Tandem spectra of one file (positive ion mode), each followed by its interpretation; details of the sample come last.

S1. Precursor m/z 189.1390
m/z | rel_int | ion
106.908 | 0.08 | 
108.912 | 0.10 | 
112.059 | 0.08 | 
116.951 | 0.09 | 
118.064 | 0.08 | C8H8N+
118.965 | 0.10 | 
134.096 | 0.46 | C9H12N+
135.098 | 0.15 | 
148.113 | 0.18 | C10H14N+
149.119 | 0.46 | 
150.124 | 0.10 | 
159.090 | 0.08 | C10H11N2+
160.110 | 0.21 | C11H14N+
171.068 | 0.08 | 
172.116 | 0.08 | 
173.104 | 0.07 | 
174.116 | 0.07 | 
189.139 | 1.00 | 
The ion is C12H17N2+. tR 812 s.

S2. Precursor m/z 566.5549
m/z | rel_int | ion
226.950 | 0.22 | 
252.276 | 0.24 | 
261.135 | 0.15 | 
264.269 | 1.00 | C18H34N+
265.271 | 0.20 | 
282.280 | 0.47 | C18H36NO+
300.293 | 0.34 | 
301.291 | 0.21 | C22H37+
310.309 | 0.37 | C20H40NO+
430.903 | 0.21 | 
525.320 | 0.16 | 
525.418 | 0.25 | 
548.538 | 0.89 | C36H70NO2+
549.538 | 0.35 | 
563.516 | 0.45 | 
564.454 | 0.18 | 
564.638 | 0.20 | 
566.555 | 0.34 | C36H72NO3+ precursor
[M+H]+ of Cer 18:1;O2/18:0, C36H71NO3 (rule-based lipid annotation). tR 825 s.

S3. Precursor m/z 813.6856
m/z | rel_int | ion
125.000 | 0.08 | C2H6O4P+
172.111 | 0.04 | C12H14N+
184.073 | 1.00 | C5H15NO4P+
185.076 | 0.23 | 
186.074 | 0.06 | 
271.137 | 0.04 | 
286.313 | 0.04 | C18H40NO+
355.017 | 0.04 | 
439.133 | 0.11 | 
440.135 | 0.05 | 
441.125 | 0.05 | 
503.260 | 0.05 | 
697.262 | 0.04 | 
810.585 | 0.11 | 
811.139 | 0.04 | 
811.603 | 0.04 | 
811.666 | 0.10 | 
813.679 | 0.23 | C47H94N2O6P+ precursor
[M+H]+ of SM 42:2;O2, C47H93N2O6P (rule-based lipid annotation). tR 728 s.

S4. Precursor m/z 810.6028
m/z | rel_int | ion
184.073 | 1.00 | C5H15NO4P+
185.078 | 0.09 | 
497.280 | 0.06 | 
808.591 | 0.13 | 
810.598 | 0.06 | C46H85NO8P+ precursor
[M+H]+ of PC 38:4, C46H84NO8P (rule-based lipid annotation). tR 709 s.

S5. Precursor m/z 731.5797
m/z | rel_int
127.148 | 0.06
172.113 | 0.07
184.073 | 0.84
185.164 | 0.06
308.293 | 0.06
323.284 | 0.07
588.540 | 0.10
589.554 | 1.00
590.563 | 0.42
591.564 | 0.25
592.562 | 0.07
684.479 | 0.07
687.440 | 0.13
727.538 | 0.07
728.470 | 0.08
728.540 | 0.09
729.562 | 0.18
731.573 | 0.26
No annotation. tR 808 s.

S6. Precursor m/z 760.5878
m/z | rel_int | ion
184.073 | 1.00 | C5H15NO4P+
185.082 | 0.12 | C9H13O4+
241.904 | 0.09 | 
262.916 | 0.09 | 
278.289 | 0.10 | 
310.890 | 0.11 | 
324.967 | 0.11 | 
360.990 | 0.09 | 
430.248 | 0.10 | 
456.801 | 0.13 | 
504.318 | 0.11 | 
522.331 | 0.11 | 
630.703 | 0.09 | 
658.855 | 0.10 | 
693.929 | 0.11 | 
757.532 | 0.10 | 
757.576 | 0.10 | 
760.578 | 0.28 | C42H83NO8P+ precursor
PC 34:1, C42H82NO8P, [M+H]+; phosphatidylcholine by its class-specific fragments. tR 680 s.

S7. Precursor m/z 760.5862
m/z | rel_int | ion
104.107 | 0.11 | C5H14NO+
184.072 | 1.00 | C5H15NO4P+
185.071 | 0.14 | 
216.924 | 0.10 | 
219.028 | 0.10 | 
260.926 | 0.15 | 
296.173 | 0.11 | 
381.223 | 0.09 | 
393.948 | 0.10 | 
417.265 | 0.09 | 
419.284 | 0.11 | 
430.954 | 0.09 | 
504.278 | 0.10 | 
560.285 | 0.10 | 
658.804 | 0.09 | 
676.783 | 0.09 | 
722.982 | 0.10 | 
760.582 | 0.51 | C42H83NO8P+ precursor
Level 3: PC 34:1 | C42H82NO8P | [M+H]+. tR 684 s.

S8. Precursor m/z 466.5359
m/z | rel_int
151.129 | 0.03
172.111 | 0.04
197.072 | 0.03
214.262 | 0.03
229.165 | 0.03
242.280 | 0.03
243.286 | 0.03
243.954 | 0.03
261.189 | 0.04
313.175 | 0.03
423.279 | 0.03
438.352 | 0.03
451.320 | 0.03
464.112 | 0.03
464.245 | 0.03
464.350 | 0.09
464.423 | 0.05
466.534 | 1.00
No annotation. tR 777 s.

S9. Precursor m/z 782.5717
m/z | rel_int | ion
95.090 | 0.08 | 
146.980 | 0.23 | 
184.073 | 1.00 | 
185.074 | 0.13 | 
407.261 | 0.08 | 
415.182 | 0.09 | 
417.302 | 0.08 | 
423.339 | 0.14 | 
424.348 | 0.10 | 
495.546 | 0.13 | C34H71O+
496.342 | 0.12 | C24H51NO7P+
496.571 | 0.13 | 
500.514 | 0.09 | 
579.525 | 0.07 | 
644.306 | 0.08 | 
779.545 | 0.11 | 
780.568 | 0.16 | 
782.566 | 0.44 | C42H82NNaO8P+ precursor
The ion is C42H82NNaO8P+. Likely class: Glycerophospholipids. Another ion of the same compound would help confirm this. tR 756 s.

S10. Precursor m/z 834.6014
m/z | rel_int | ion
184.073 | 1.00 | C5H15NO4P+
185.070 | 0.09 | 
200.947 | 0.05 | 
266.260 | 0.05 | 
345.231 | 0.06 | 
406.855 | 0.04 | 
409.340 | 0.08 | C22H50O4P+
462.189 | 0.04 | 
469.875 | 0.05 | 
509.341 | 0.06 | 
597.763 | 0.05 | 
632.744 | 0.05 | 
776.370 | 0.05 | 
792.680 | 0.05 | 
831.706 | 0.07 | 
832.630 | 0.07 | 
832.707 | 0.07 | 
834.594 | 0.34 | C48H85NO8P+ precursor
Fragments are those of a phosphatidylcholine. Mass fits PC 40:6, C48H84NO8P, as [M+H]+. tR 724 s.

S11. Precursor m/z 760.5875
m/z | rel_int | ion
172.115 | 0.08 | 
184.073 | 1.00 | 
185.076 | 0.19 | 
304.933 | 0.05 | 
339.227 | 0.05 | 
365.135 | 0.05 | 
369.261 | 0.05 | 
447.377 | 0.05 | C29H51O3+
566.426 | 0.05 | 
601.540 | 0.05 | 
623.487 | 0.05 | 
697.462 | 0.05 | 
725.532 | 0.05 | 
743.303 | 0.06 | 
756.556 | 0.05 | 
756.607 | 0.05 | 
758.557 | 0.07 | 
760.585 | 0.39 | C42H83NO8P+ precursor
Lipid PC 34:1 (C42H82NO8P, [M+H]+); chains and positions are not fixed. tR 757 s.

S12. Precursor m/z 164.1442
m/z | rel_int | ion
65.093 | 0.03 | 
100.997 | 0.03 | 
120.081 | 0.06 | C8H10N+
121.087 | 0.04 | 
122.092 | 0.02 | 
132.080 | 0.03 | 
133.093 | 0.03 | 
134.097 | 0.26 | C9H12N+
135.104 | 0.42 | 
136.107 | 0.06 | 
137.114 | 0.03 | 
138.010 | 0.02 | 
148.112 | 0.10 | C10H14N+
149.120 | 0.11 | 
150.121 | 0.03 | 
162.104 | 0.03 | 
162.127 | 0.04 | 
164.143 | 1.00 | C11H18N+ precursor
C11H18N+; most likely C11H17N as [M+H]+. No structure assigned. Likely class: Pyridines and derivatives. tR 823 s.

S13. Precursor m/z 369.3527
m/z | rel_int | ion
95.084 | 0.06 | C7H11+
105.069 | 0.11 | C8H9+
109.102 | 0.20 | C8H13+
133.099 | 0.11 | C10H13+
135.119 | 0.10 | 
136.120 | 0.06 | 
147.116 | 0.22 | C11H15+
149.133 | 0.09 | C11H17+
159.114 | 0.08 | 
161.131 | 0.20 | C12H17+
163.148 | 0.07 | C12H19+
173.133 | 0.07 | C13H17+
175.149 | 0.11 | C13H19+
201.164 | 0.09 | C15H21+
205.195 | 0.06 | C15H25+
287.269 | 0.11 | 
327.225 | 0.10 | 
369.351 | 1.00 | C27H45+ precursor
The ion is C27H45+. Likely class: Steroids and steroid derivatives. tR 695 s.

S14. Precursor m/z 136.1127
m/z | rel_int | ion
106.066 | 0.03 | C7H8N+
107.075 | 0.04 | 
119.065 | 0.04 | 
120.080 | 0.15 | C8H10N+
121.089 | 0.29 | 
122.095 | 0.05 | C8H12N+
122.843 | 0.02 | 
123.035 | 0.03 | 
133.086 | 0.03 | 
134.095 | 0.15 | 
136.113 | 1.00 | C9H14N+ precursor
The ion is C9H14N+. Likely class: Pyridines and derivatives. tR 760 s.

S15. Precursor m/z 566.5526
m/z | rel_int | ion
150.128 | 0.13 | C10H16N+
172.115 | 0.11 | 
226.951 | 0.17 | 
264.268 | 0.42 | C18H34N+
282.278 | 1.00 | C18H36NO+
283.283 | 0.17 | 
284.289 | 0.14 | 
300.287 | 0.35 | C18H38NO2+
310.311 | 0.72 | C20H40NO+
311.310 | 0.12 | 
328.321 | 0.31 | C20H42NO2+
329.324 | 0.15 | 
362.928 | 0.11 | 
530.515 | 0.10 | 
548.541 | 0.17 | C36H70NO2+
563.373 | 0.10 | 
564.302 | 0.11 | 
566.559 | 0.12 | 
Head-group and chain ions give ceramide: Cer 18:1;O2/18:0, C36H71NO3, [M+H]+. tR 830 s.

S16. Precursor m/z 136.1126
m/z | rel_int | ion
94.065 | 0.06 | C6H8N+
105.060 | 0.05 | 
106.063 | 0.05 | 
120.082 | 0.17 | C8H10N+
121.088 | 0.22 | 
134.097 | 0.15 | 
136.112 | 1.00 | C9H14N+ precursor
The ion is C9H14N+. Likely class: Pyridines and derivatives. tR 698 s.

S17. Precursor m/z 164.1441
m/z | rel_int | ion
91.057 | 0.03 | 
93.072 | 0.04 | 
118.068 | 0.03 | 
120.033 | 0.02 | 
120.079 | 0.04 | C8H10N+
122.092 | 0.02 | 
123.090 | 0.03 | 
134.097 | 0.25 | C9H12N+
135.104 | 0.33 | 
136.105 | 0.05 | 
146.098 | 0.03 | 
147.083 | 0.03 | 
148.113 | 0.07 | C10H14N+
149.119 | 0.16 | 
150.121 | 0.02 | 
160.091 | 0.02 | 
162.127 | 0.05 | 
164.143 | 1.00 | C11H18N+ precursor
C11H18N+; most likely C11H17N as [M+H]+. No structure assigned. Likely class: Pyridines and derivatives. tR 824 s.

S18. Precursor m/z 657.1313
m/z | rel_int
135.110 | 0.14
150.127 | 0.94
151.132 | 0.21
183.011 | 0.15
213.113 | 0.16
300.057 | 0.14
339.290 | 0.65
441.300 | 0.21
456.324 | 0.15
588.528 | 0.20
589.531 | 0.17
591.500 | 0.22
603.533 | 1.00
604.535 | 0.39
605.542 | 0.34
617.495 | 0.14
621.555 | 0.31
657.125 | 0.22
No annotation. tR 823 s.

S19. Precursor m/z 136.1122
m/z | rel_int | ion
95.026 | 0.06 | 
106.064 | 0.07 | C7H8N+
107.074 | 0.05 | 
108.082 | 0.06 | C7H10N+
120.079 | 0.08 | C8H10N+
121.089 | 0.28 | 
122.096 | 0.08 | C8H12N+
122.977 | 0.03 | 
134.095 | 0.12 | 
136.112 | 1.00 | C9H14N+ precursor
The ion is C9H14N+. tR 699 s.

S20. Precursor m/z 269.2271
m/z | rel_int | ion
128.060 | 0.19 | 
131.086 | 0.12 | C10H11+
142.077 | 0.36 | 
143.085 | 0.25 | C11H11+
144.085 | 0.20 | 
145.101 | 1.00 | C11H13+
156.094 | 0.27 | 
157.100 | 0.34 | C12H13+
158.102 | 0.14 | 
159.115 | 0.17 | C12H15+
160.121 | 0.12 | 
171.114 | 0.28 | 
172.120 | 0.12 | 
173.133 | 0.14 | C13H17+
185.133 | 0.47 | C14H17+
213.164 | 0.36 | C16H21+
267.206 | 0.12 | 
269.225 | 0.48 | C20H29+ precursor
The ion is C20H29+. tR 667 s.

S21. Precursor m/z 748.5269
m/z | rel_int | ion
150.130 | 0.13 | 
151.132 | 0.09 | 
164.010 | 0.21 | C4H7NO4P+
167.979 | 0.29 | 
184.073 | 0.25 | 
185.990 | 0.19 | 
206.101 | 0.15 | 
217.102 | 0.10 | C17H13+
235.097 | 0.12 | C13H15O4+
467.553 | 0.09 | 
560.498 | 0.11 | 
568.499 | 0.11 | 
605.551 | 0.09 | C39H73O4+
704.698 | 0.09 | 
744.858 | 0.12 | 
746.502 | 0.12 | 
746.841 | 0.16 | 
748.524 | 1.00 | C43H75NO7P+ precursor
Formula only (level 4): ion C43H75NO7P+; adduct uncertain. tR 804 s.

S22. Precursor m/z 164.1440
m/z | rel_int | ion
117.067 | 0.02 | 
118.064 | 0.03 | 
120.081 | 0.08 | C8H10N+
121.088 | 0.06 | 
122.094 | 0.03 | 
123.086 | 0.03 | 
134.097 | 0.18 | C9H12N+
135.068 | 0.03 | 
135.104 | 0.48 | 
136.109 | 0.10 | 
147.083 | 0.03 | 
147.105 | 0.03 | 
148.111 | 0.13 | C10H14N+
149.094 | 0.03 | 
149.119 | 0.25 | 
150.119 | 0.04 | 
162.129 | 0.05 | 
164.143 | 1.00 | C11H18N+ precursor
C11H18N+; most likely C11H17N as [M+H]+. No structure assigned. Likely class: Pyridines and derivatives. tR 855 s.

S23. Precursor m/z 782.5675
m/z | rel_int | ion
125.001 | 0.13 | 
184.075 | 1.00 | 
184.103 | 0.10 | 
185.077 | 0.11 | 
442.252 | 0.08 | 
449.042 | 0.10 | 
452.257 | 0.08 | 
560.832 | 0.09 | 
563.909 | 0.09 | 
577.513 | 0.09 | 
599.494 | 0.11 | 
639.571 | 0.09 | C41H76NaO3+
699.719 | 0.08 | 
737.725 | 0.08 | 
779.056 | 0.09 | 
780.523 | 0.09 | 
780.591 | 0.08 | 
782.568 | 0.52 | C42H82NNaO8P+ precursor
The ion is C42H82NNaO8P+. Likely class: Glycerophospholipids. Another ion of the same compound would help confirm this. tR 692 s.

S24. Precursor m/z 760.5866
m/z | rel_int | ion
125.001 | 0.04 | C2H6O4P+
184.072 | 1.00 | C5H15NO4P+
185.074 | 0.08 | 
186.075 | 0.09 | 
226.948 | 0.04 | 
253.112 | 0.04 | 
304.283 | 0.06 | C17H38NO3+
322.267 | 0.05 | 
369.353 | 0.04 | C27H45+
378.287 | 0.05 | 
476.946 | 0.04 | 
478.817 | 0.06 | 
614.806 | 0.05 | 
650.788 | 0.04 | 
659.407 | 0.04 | 
699.508 | 0.04 | 
758.562 | 0.05 | 
760.584 | 0.45 | C42H83NO8P+ precursor
Lipid: PC 34:1 (C42H82NO8P, [M+H]+). tR 695 s.

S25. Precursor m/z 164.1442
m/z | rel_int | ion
107.070 | 0.05 | 
116.003 | 0.08 | 
120.079 | 0.06 | C8H10N+
121.084 | 0.05 | 
134.098 | 0.34 | C9H12N+
135.105 | 0.52 | 
136.106 | 0.06 | 
145.958 | 0.04 | 
148.110 | 0.06 | C10H14N+
149.121 | 0.17 | 
162.123 | 0.13 | 
164.143 | 1.00 | C11H18N+ precursor
C11H18N+; most likely C11H17N as [M+H]+. No structure assigned. tR 763 s.

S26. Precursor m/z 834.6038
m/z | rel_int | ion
106.076 | 0.09 | 
125.001 | 0.09 | C2H6O4P+
172.112 | 0.09 | C12H14N+
184.072 | 1.00 | C5H15NO4P+
185.078 | 0.09 | 
191.910 | 0.09 | 
226.145 | 0.09 | C12H20NO3+
283.167 | 0.10 | 
286.310 | 0.09 | C18H40NO+
296.903 | 0.09 | 
508.573 | 0.09 | 
564.419 | 0.09 | 
630.558 | 0.09 | 
758.129 | 0.09 | 
830.689 | 0.10 | 
831.552 | 0.12 | 
832.588 | 0.18 | 
834.600 | 0.41 | C48H85NO8P+ precursor
[M+H]+ of PC 40:6, C48H84NO8P (rule-based lipid annotation). Sum composition; the individual chains are not resolved. tR 739 s.

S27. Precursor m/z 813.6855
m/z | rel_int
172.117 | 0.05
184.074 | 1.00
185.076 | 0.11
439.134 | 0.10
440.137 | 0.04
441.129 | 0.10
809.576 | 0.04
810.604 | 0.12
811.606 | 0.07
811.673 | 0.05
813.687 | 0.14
Fragments are those of a sphingomyelin. Mass fits SM 42:2;O2, C47H93N2O6P, as [M+H]+. Sum composition; the individual chains are not resolved. tR 726 s.

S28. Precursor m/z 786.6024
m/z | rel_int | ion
98.981 | 0.05 | 
124.998 | 0.06 | C2H6O4P+
146.983 | 0.12 | C4H4O4P+
184.073 | 1.00 | C5H15NO4P+
427.869 | 0.04 | 
431.167 | 0.09 | 
475.331 | 0.04 | 
485.339 | 0.05 | C27H50O5P+
507.295 | 0.05 | 
542.485 | 0.06 | C36H64NO2+
578.516 | 0.05 | C36H68NO4+
726.554 | 0.05 | 
782.560 | 0.06 | 
783.506 | 0.04 | 
784.578 | 0.14 | 
784.641 | 0.08 | 
786.595 | 0.39 | C44H85NO8P+ precursor
The ion is C44H85NO8P+. Likely class: Glycerophospholipids. tR 778 s.

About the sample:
Organism: Actinomyces sp. XH001
Instrument: maXis
Sample: material: biofilm extract
Title: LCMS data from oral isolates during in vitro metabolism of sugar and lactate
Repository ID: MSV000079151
